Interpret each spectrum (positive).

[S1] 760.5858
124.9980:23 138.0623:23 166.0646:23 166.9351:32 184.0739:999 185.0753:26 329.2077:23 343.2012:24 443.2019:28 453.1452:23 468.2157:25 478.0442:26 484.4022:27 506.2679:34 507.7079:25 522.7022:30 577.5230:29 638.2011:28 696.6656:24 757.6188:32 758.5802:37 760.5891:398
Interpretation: Lipid: PC 34:1 (C42H82NO8P, [M+H]+). It comes off at 358 s.
Fragment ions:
  760.5891: precursor
  184.0739: C5H15NO4P+

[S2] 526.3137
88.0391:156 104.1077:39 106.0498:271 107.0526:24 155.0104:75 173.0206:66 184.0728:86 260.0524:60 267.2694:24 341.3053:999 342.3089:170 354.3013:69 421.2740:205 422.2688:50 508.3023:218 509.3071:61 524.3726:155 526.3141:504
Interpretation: [M+H]+ of LPS 18:0, C24H48NO9P. It comes off at 348 s.
Fragment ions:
  526.3141: precursor
  508.3023: C24H47NO8P+ (loss of H2O)
  422.2688: C20H41NO6P+ (loss of C4H8O3)
  421.2740: C21H42O6P+ (loss of C3H7NO3)
  354.3013: C21H40NO3+ (loss of C3H9O6P)
  341.3053: C21H41O3+ (loss of C3H8NO6P)
  260.0524: C6H15NO8P+
  184.0728: C5H15NO4P+
  173.0206: C3H10O6P+
  155.0104: C3H8O5P+
  106.0498: C3H8NO3+
  88.0391: C3H6NO2+

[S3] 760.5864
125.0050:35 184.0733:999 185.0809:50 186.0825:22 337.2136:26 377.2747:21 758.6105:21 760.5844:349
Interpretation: Lipid: PC 34:1 (C42H82NO8P, [M+H]+). It comes off at 396 s.
Fragment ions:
  760.5844: precursor
  185.0809: C9H13O4+
  184.0733: C5H15NO4P+

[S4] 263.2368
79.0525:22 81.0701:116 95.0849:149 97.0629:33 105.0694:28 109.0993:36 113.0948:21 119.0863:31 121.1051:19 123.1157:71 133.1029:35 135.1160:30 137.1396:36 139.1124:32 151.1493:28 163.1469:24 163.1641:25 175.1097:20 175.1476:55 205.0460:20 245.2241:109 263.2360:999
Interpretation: The ion is C18H31O+. It comes off at 377 s.
Fragment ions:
  263.2360: precursor
  175.1476: C13H19+ (loss of C5H12O)
  163.1469: C12H19+ (loss of C6H12O)
  151.1493: C11H19+ (loss of C7H12O)
  139.1124: C9H15O+ (loss of C9H16)
  135.1160: C10H15+ (loss of C8H16O)
  123.1157: C9H15+ (loss of C9H16O)
  119.0863: C9H11+ (loss of C9H20O)
  113.0948: C7H13O+ (loss of C11H18)
  105.0694: C8H9+ (loss of C10H22O)
  95.0849: C7H11+ (loss of C11H20O)
  81.0701: C6H9+ (loss of C12H22O)

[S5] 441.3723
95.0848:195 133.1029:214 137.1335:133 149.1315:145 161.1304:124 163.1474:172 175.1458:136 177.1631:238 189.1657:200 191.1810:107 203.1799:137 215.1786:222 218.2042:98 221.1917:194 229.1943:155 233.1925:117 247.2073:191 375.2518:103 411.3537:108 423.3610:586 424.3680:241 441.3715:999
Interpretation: The ion is C30H49O2+. It comes off at 333 s.
Fragment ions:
  441.3715: precursor
  424.3680: C30H48O+•
  423.3610: C30H47O+ (loss of H2O)
  247.2073: C17H27O+ (loss of C13H22O)
  229.1943: C17H25+
  221.1917: C15H25O+
  218.2042: C16H26+•
  215.1786: C16H23+
  203.1799: C15H23+
  191.1810: C14H23+
  177.1631: C13H21+
  163.1474: C12H19+
  149.1315: C11H17+
  137.1335: C10H17+
  95.0848: C7H11+
Ranked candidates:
  Soyaspongenol C, CC1(C)C=CC2(C)CCC3(C)C(=CCC4C5(C)CCC(O)C(C)(CO)C5CCC43C)C2C1 as [M+H]+, p=22%
  allobetulone, CC1(C)CCC23CCC4(C)C(CCC5C6(C)CCC(=O)C(C)(C)C6CCC54C)C2C1OC3 as [M+H]+, p=10%
  soyasapogenol B, CC1(C)CC(O)C2(C)CCC3(C)C(=CCC4C5(C)CCC(O)C(C)(CO)C5CCC43C)C2C1 as [M+H-H2O]+, p=7%
  Karounidiol, CC1(CO)CCC2(C)CCC3(C)C4=CCC5C(C)(CCC(O)C5(C)C)C4=CCC3(C)C2C1 as [M+H]+, p=5%
  other, p=56%

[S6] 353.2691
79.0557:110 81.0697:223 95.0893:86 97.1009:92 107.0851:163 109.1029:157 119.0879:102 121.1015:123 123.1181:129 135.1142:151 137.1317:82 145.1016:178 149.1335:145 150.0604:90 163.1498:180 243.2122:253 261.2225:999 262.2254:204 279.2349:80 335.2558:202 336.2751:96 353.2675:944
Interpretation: C21H37O4+; most likely C21H36O4 as [M+H]+. No structure assigned. It comes off at 324 s.
Fragment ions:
  353.2675: precursor
  335.2558: C21H35O3+ (loss of H2O)
  261.2225: C18H29O+ (loss of C3H8O3)
  243.2122: C18H27+ (loss of C3H10O4)
  149.1335: C11H17+
  145.1016: C11H13+
  137.1317: C10H17+
  123.1181: C9H15+
  121.1015: C9H13+
  107.0851: C8H11+
  97.1009: C7H13+
  81.0697: C6H9+

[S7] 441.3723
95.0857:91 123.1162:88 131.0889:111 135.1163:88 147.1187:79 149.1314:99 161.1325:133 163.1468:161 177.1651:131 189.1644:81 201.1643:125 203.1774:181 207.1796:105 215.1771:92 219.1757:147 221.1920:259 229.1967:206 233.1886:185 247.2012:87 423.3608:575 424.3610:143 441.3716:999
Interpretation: The ion is C30H49O2+. It comes off at 334 s.
Fragment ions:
  441.3716: precursor
  423.3608: C30H47O+ (loss of H2O)
  233.1886: C16H25O+
  229.1967: C17H25+
  219.1757: C15H23O+
  201.1643: C15H21+
  189.1644: C14H21+
  177.1651: C13H21+
  161.1325: C12H17+
  149.1314: C11H17+
  135.1163: C10H15+
  123.1162: C9H15+
  95.0857: C7H11+

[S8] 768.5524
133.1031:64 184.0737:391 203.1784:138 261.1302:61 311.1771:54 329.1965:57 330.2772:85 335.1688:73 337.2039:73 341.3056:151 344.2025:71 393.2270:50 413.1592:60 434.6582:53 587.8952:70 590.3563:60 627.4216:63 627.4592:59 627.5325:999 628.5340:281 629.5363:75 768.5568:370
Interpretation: The ion is C43H79NO8P+. Class: Glycerophospholipids. It comes off at 363 s.
Fragment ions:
  768.5568: precursor
  627.5325: C41H71O4+ (loss of C2H8NO4P)
  344.2025: C24H26NO+
  341.3056: C21H41O3+
  330.2772: C22H36NO+
  203.1784: C15H23+
  184.0737: C5H15NO4P+

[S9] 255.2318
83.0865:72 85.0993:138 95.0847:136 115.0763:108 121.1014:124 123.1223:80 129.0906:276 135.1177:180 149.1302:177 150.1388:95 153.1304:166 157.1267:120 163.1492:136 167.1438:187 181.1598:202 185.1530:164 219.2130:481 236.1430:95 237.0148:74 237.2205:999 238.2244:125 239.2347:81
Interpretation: The ion is C16H31O2+. It comes off at 403 s.
Fragment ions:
  237.2205: C16H29O+ (loss of H2O)
  185.1530: C11H21O2+ (loss of C5H10)
  181.1598: C12H21O+ (loss of C4H10O)
  167.1438: C11H19O+ (loss of C5H12O)
  135.1177: C10H15+ (loss of C6H16O2)
  129.0906: C7H13O2+ (loss of C9H18)
  121.1014: C9H13+ (loss of C7H18O2)
  115.0763: C6H11O2+ (loss of C10H20)
  95.0847: C7H11+ (loss of C9H20O2)
  83.0865: C6H11+ (loss of C10H20O2)

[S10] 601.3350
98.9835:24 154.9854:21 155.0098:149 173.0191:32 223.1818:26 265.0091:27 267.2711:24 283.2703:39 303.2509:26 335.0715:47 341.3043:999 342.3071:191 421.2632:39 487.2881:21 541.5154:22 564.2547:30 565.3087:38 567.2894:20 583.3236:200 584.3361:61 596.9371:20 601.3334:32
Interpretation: [M+H]+ of LPI 18:0, C27H53O12P. It comes off at 329 s.
Fragment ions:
  601.3334: precursor
  583.3236: C27H52O11P+ (loss of H2O)
  341.3043: C21H41O3+
  335.0715: C9H20O11P+
  155.0098: C3H8O5P+

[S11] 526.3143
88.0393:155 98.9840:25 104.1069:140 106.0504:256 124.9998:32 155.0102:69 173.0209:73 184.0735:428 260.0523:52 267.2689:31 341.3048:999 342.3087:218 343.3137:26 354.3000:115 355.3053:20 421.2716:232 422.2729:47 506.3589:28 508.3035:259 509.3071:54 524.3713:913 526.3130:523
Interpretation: [M+H]+ of LPS 18:0, C24H48NO9P. It comes off at 330 s.
Fragment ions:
  526.3130: precursor
  508.3035: C24H47NO8P+ (loss of H2O)
  421.2716: C21H42O6P+ (loss of C3H7NO3)
  354.3000: C21H40NO3+ (loss of C3H9O6P)
  341.3048: C21H41O3+ (loss of C3H8NO6P)
  260.0523: C6H15NO8P+
  184.0735: C5H15NO4P+
  173.0209: C3H10O6P+
  155.0102: C3H8O5P+
  106.0504: C3H8NO3+
  104.1069: C5H14NO+
  88.0393: C3H6NO2+

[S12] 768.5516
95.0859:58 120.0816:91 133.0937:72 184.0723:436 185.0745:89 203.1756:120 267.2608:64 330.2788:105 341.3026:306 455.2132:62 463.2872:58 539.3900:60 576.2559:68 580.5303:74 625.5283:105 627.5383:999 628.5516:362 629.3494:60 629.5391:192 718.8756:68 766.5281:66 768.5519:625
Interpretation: The ion is C43H79NO8P+. It comes off at 355 s.
Fragment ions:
  768.5519: precursor
  627.5383: C41H71O4+ (loss of C2H8NO4P)
  580.5303: C36H70NO4+ (loss of C7H9O4P)
  539.3900: C31H56O5P+
  341.3026: C21H41O3+
  330.2788: C22H36NO+
  184.0723: C5H15NO4P+
  120.0816: C8H10N+
  95.0859: C7H11+

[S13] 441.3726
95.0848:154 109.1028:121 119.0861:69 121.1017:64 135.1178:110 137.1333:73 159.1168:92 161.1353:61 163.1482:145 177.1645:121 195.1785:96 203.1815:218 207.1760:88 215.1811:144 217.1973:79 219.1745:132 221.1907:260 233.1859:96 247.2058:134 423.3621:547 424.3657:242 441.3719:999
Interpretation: The ion is C30H49O2+. It comes off at 336 s.
Fragment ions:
  441.3719: precursor
  423.3621: C30H47O+ (loss of H2O)
  247.2058: C17H27O+ (loss of C13H22O)
  221.1907: C15H25O+
  219.1745: C15H23O+
  215.1811: C16H23+
  207.1760: C14H23O+
  177.1645: C13H21+
  163.1482: C12H19+
  159.1168: C12H15+
  137.1333: C10H17+
  135.1178: C10H15+
  121.1017: C9H13+
  119.0861: C9H11+
  95.0848: C7H11+

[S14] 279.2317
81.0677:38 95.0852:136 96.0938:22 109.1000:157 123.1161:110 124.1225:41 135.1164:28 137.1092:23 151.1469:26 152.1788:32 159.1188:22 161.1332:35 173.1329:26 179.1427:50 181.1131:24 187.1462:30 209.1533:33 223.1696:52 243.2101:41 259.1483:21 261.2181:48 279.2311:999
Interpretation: The ion is C18H31O2+. It comes off at 383 s.
Fragment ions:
  279.2311: precursor
  243.2101: C18H27+ (loss of 2 H2O)
  223.1696: C14H23O2+ (loss of C4H8)
  209.1533: C13H21O2+ (loss of C5H10)
  179.1427: C12H19O+ (loss of C6H12O)
  161.1332: C12H17+ (loss of C6H14O2)
  151.1469: C11H19+ (loss of C7H12O2)
  135.1164: C10H15+ (loss of C8H16O2)
  123.1161: C9H15+ (loss of C9H16O2)
  109.1000: C8H13+ (loss of C10H18O2)
  95.0852: C7H11+ (loss of C11H20O2)

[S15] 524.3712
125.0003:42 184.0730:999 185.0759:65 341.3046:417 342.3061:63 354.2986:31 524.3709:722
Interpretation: The ion is C26H55NO7P+. It comes off at 313 s.
Fragment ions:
  524.3709: precursor
  341.3046: C21H41O3+ (loss of C5H14NO4P)
  184.0730: C5H15NO4P+
  125.0003: C2H6O4P+

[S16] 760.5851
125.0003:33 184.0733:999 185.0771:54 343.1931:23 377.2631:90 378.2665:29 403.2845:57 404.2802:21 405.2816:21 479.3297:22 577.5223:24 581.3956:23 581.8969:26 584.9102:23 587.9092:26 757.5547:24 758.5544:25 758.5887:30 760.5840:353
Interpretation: Lipid: PC 34:1 (C42H82NO8P, [M+H]+). It comes off at 392 s.
Fragment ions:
  760.5840: precursor
  403.2845: C25H39O4+
  184.0733: C5H15NO4P+

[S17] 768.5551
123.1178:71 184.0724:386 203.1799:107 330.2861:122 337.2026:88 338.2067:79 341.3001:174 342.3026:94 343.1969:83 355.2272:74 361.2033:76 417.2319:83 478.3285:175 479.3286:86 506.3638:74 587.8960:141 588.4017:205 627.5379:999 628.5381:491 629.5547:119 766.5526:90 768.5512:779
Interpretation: The ion is C43H79NO8P+. It comes off at 384 s.
Fragment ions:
  768.5512: precursor
  629.5547: C41H73O4+ (loss of C2H6NO4P)
  628.5381: C37H75NO4P+ (loss of C6H4O4)
  627.5379: C41H71O4+ (loss of C2H8NO4P)
  588.4017: C31H59NO7P+ (loss of C12H20O)
  506.3638: C26H53NO6P+
  479.3286: C28H48O4P+
  478.3285: C24H49NO6P+
  342.3026: C20H40NO3+
  338.2067: C15H33NO5P+
  337.2026: C19H29O5+
  203.1799: C15H23+
  184.0724: C5H15NO4P+
  123.1178: C9H15+

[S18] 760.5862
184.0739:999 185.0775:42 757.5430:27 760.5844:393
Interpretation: phosphatidylcholine; PC 34:1; C42H82NO8P; [M+H]+. It comes off at 399 s.
Fragment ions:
  760.5844: precursor
  184.0739: C5H15NO4P+

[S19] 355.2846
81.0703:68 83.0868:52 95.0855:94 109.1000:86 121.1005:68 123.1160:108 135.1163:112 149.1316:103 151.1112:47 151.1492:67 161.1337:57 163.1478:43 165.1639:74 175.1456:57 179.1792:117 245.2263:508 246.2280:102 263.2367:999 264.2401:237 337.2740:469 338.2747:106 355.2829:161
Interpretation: Lipid MG 18:2 (C21H38O4, [M+H]+), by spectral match. Double-bond position and branching are not determined. It comes off at 364 s.
Fragment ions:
  355.2829: precursor
  337.2740: C21H37O3+ (loss of H2O)
  263.2367: C18H31O+ (loss of C3H8O3)
  245.2263: C18H29+ (loss of C3H10O4)
  179.1792: C13H23+ (loss of C8H16O4)
  165.1639: C12H21+ (loss of C9H18O4)
  163.1478: C12H19+ (loss of C9H20O4)
  161.1337: C12H17+ (loss of C9H22O4)
  151.1492: C11H19+
  151.1112: C10H15O+
  149.1316: C11H17+
  135.1163: C10H15+
  123.1160: C9H15+
  121.1005: C9H13+
  109.1000: C8H13+
  95.0855: C7H11+
  83.0868: C6H11+
  81.0703: C6H9+

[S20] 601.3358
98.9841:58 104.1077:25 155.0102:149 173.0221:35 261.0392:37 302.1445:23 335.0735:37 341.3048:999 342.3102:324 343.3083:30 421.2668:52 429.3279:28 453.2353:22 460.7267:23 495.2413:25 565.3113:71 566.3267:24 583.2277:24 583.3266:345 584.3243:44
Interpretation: [M+H]+ of LPI 18:0, C27H53O12P. It comes off at 330 s.
Fragment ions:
  583.3266: C27H52O11P+ (loss of H2O)
  565.3113: C27H50O10P+ (loss of 2 H2O)
  341.3048: C21H41O3+
  155.0102: C3H8O5P+
  98.9841: H4O4P+

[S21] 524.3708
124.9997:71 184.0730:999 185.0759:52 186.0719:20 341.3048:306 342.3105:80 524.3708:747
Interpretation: The ion is C26H55NO7P+. It comes off at 314 s.
Fragment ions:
  524.3708: precursor
  341.3048: C21H41O3+ (loss of C5H14NO4P)
  184.0730: C5H15NO4P+
  124.9997: C2H6O4P+

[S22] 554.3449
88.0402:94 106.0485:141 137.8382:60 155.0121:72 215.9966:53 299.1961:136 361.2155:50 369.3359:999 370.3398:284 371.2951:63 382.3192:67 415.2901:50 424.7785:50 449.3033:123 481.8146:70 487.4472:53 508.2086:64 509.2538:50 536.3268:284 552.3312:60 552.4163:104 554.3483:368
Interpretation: The ion is C26H53NO9P+. Class: Glycerophospholipids. It comes off at 405 s.
Fragment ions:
  554.3483: precursor
  449.3033: C23H46O6P+ (loss of C3H7NO3)
  371.2951: C25H39O2+ (loss of CH14NO7P)
  369.3359: C23H45O3+ (loss of C3H8NO6P)
  361.2155: C18H34O5P+ (loss of C8H19NO4)
  299.1961: C13H32O5P+
  88.0402: C3H6NO2+

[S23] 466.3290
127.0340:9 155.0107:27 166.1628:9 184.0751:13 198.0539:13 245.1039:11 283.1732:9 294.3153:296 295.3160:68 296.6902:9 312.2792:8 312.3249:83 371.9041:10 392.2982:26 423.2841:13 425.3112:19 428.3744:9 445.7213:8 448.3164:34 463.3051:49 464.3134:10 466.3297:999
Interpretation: C23H49NO6P+; most likely C23H48NO6P as [M+H]+. No structure assigned. It comes off at 339 s.
Fragment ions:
  466.3297: precursor
  448.3164: C23H47NO5P+ (loss of H2O)
  423.2841: C21H44O6P+ (loss of C2H5N)
  312.3249: C20H42NO+ (loss of C3H7O5P)
  294.3153: C20H40N+ (loss of C3H9O6P)
  155.0107: C3H8O5P+
Ranked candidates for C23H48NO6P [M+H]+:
  CCCCCCCCC=CCCCCCCCCNCCOP(=O)(O)OCC(O)CO (in silico), p=9%
  other, p=91%

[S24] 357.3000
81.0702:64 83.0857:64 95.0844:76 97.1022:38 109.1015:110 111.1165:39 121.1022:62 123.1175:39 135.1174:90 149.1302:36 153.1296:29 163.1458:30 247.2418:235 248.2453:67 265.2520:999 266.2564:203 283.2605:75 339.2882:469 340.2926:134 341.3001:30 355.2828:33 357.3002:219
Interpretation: C21H40O4, [M+H]+: MG 18:1 or an isomer (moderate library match). It comes off at 415 s.
Fragment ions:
  357.3002: precursor
  339.2882: C21H39O3+ (loss of H2O)
  265.2520: C18H33O+ (loss of C3H8O3)
  247.2418: C18H31+ (loss of C3H10O4)
  135.1174: C10H15+
  123.1175: C9H15+
  121.1022: C9H13+
  111.1165: C8H15+
  109.1015: C8H13+
  97.1022: C7H13+
  95.0844: C7H11+
  83.0857: C6H11+
  81.0702: C6H9+

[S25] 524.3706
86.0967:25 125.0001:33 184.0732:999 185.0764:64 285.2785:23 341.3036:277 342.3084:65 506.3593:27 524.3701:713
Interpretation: The ion is C26H55NO7P+. It comes off at 315 s.
Fragment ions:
  524.3701: precursor
  341.3036: C21H41O3+ (loss of C5H14NO4P)
  184.0732: C5H15NO4P+

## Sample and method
Organism or sample type: Mus musculus
Instrument: maXis
Preparation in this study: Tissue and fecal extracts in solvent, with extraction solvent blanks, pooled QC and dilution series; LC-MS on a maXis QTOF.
Dataset: CalTech murine model autism study
MassIVE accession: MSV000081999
